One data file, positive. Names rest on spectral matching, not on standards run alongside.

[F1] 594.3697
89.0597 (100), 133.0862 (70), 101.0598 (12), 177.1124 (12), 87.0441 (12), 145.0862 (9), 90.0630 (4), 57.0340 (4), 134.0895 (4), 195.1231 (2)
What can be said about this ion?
C25H56NO14+; most likely C25H52O14 as [M+NH4]+. No structure assigned. Class: Glycerolipids. Retention time: 2.7 min.
Peaks:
87.0441 = C4H7O2+
89.0597 = C4H9O2+
101.0598 = C5H9O2+
133.0862 = C6H13O3+
145.0862 = C7H13O3+
177.1124 = C8H17O4+
Candidates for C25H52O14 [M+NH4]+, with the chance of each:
OCCOCCOCCOCCOCCOCCOCC(O)COCCOCCOCCOCCOCCO (in silico) 0.07
OCCOCCOCCOCCOCCOCCOCCOCCOCCOCCOCCOCC(O)CO (in silico) 0.05
COC(O)COCCOCCOCCOCCOCCOCCOCCOCCOCCOCCOCCO 0.04
OCCOCCOCCOCCOCCOCCOCCOCC(O)COCCOCCOCCOCCO (in silico) 0.03
other 0.81

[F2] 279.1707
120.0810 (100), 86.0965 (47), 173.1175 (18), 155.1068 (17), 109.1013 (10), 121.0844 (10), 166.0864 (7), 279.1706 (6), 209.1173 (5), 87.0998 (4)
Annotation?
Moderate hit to H-Phe-Leu-OH, CC(C)CC(NC(=O)C(N)Cc1ccccc1)C(=O)O; C15H22N2O3 as [M+H]+. The formula is firmer than the structure. The isomer Phenylalanylisoleucine (CCC(C)C(NC(=O)C(N)Cc1ccccc1)C(=O)O) fits about as well. (Carboxylic acids and derivatives). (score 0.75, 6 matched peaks). Retention time: 2.6 min.
Peaks:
86.0965 = C5H12N+
120.0810 = C8H10N+
279.1706 = C15H23N2O3+ (precursor)

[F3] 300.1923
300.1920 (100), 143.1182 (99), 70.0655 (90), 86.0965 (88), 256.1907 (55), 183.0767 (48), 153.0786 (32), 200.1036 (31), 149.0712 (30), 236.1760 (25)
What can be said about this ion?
C14H26N3O4+; most likely C14H25N3O4 as [M+H]+. No structure assigned. Retention time: 2.6 min.
Peaks:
70.0655 = C4H8N+
86.0965 = C5H12N+
143.1182 = C7H15N2O+
149.0712 = C8H9N2O+
153.0786 = C8H11NO2+•
183.0767 = C8H11N2O3+
200.1036 = C8H14N3O3+
236.1760 = C13H22N3O+ (CH2O2 + H2O lost)
300.1920 = C14H26N3O4+ (precursor)

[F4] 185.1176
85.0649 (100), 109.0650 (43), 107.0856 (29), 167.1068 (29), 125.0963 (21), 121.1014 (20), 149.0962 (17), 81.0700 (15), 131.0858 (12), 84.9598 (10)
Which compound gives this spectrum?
The ion is C10H17O3+. Retention time: 2.6 min.
Peaks:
81.0700 = C6H9+
85.0649 = C5H9O+
107.0856 = C8H11+ (C2H6O3 lost)
109.0650 = C7H9O+ (C3H8O2 lost)
121.1014 = C9H13+ (CH2O2 + H2O lost)
125.0963 = C8H13O+ (C2H4O2 lost)
131.0858 = C10H11+ (3 H2O lost)
149.0962 = C10H13O+ (2 H2O lost)
167.1068 = C10H15O2+ (H2O lost)

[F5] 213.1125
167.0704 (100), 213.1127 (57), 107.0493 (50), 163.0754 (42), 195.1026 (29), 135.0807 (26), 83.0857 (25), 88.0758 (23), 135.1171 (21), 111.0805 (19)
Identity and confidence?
The ion is C11H17O4+. Class: Phenols. Retention time: 2.6 min.
Peaks:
83.0857 = C6H11+
107.0493 = C7H7O+
111.0805 = C7H11O+
135.0807 = C9H11O+ (C2H6O3 lost)
135.1171 = C10H15+ (CH2O4 lost)
163.0754 = C10H11O2+ (CH6O2 lost)
167.0704 = C9H11O3+ (C2H6O lost)
195.1026 = C11H15O3+ (H2O lost)
213.1127 = C11H17O4+ (precursor)

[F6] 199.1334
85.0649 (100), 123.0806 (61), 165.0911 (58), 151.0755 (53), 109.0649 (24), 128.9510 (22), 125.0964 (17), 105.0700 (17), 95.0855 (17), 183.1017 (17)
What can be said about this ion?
C11H19O3+; most likely C11H18O3 as [M+H]+. No structure assigned. Retention time: 2.6 min.
Peaks:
85.0649 = C5H9O+
95.0855 = C7H11+
105.0700 = C8H9+ (C3H10O3 lost)
109.0649 = C7H9O+ (C4H10O2 lost)
123.0806 = C8H11O+ (C3H8O2 lost)
125.0964 = C8H13O+ (C3H6O2 lost)
151.0755 = C9H11O2+ (C2H8O lost)
165.0911 = C10H13O2+ (CH6O lost)
183.1017 = C10H15O3+ (CH4 lost)

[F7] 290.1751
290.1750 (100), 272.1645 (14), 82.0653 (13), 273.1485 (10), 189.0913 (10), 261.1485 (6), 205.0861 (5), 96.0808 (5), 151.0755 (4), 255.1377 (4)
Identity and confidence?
C17H23NO3, [M+H]+: COc1cc2c(cc1OC)C(=O)C(CC1CCNCC1)C2 or an isomer (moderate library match). Compound class: Benzenoids / Indanes. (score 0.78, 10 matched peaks). Retention time: 2.6 min.
Peaks:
82.0653 = C5H8N+
96.0808 = C6H10N+
151.0755 = C9H11O2+
189.0913 = C12H13O2+
205.0861 = C12H13O3+ (C5H11N lost)
255.1377 = C17H19O2+ (H2O + NH3 lost)
261.1485 = C16H21O3+ (CH3N lost)
272.1645 = C17H22NO2+ (H2O lost)
273.1485 = C17H21O3+ (NH3 lost)
290.1750 = C17H24NO3+ (precursor)

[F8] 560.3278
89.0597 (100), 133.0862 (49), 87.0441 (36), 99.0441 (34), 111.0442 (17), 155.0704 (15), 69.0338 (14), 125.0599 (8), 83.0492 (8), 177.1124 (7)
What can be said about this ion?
C24H50NO13+; most likely C24H46O13 as [M+NH4]+. No structure assigned. Retention time: 2.7 min.
Peaks:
69.0338 = C4H5O+
83.0492 = C5H7O+
87.0441 = C4H7O2+
89.0597 = C4H9O2+
99.0441 = C5H7O2+
111.0442 = C6H7O2+
125.0599 = C7H9O2+
133.0862 = C6H13O3+
155.0704 = C8H11O3+
177.1124 = C8H17O4+
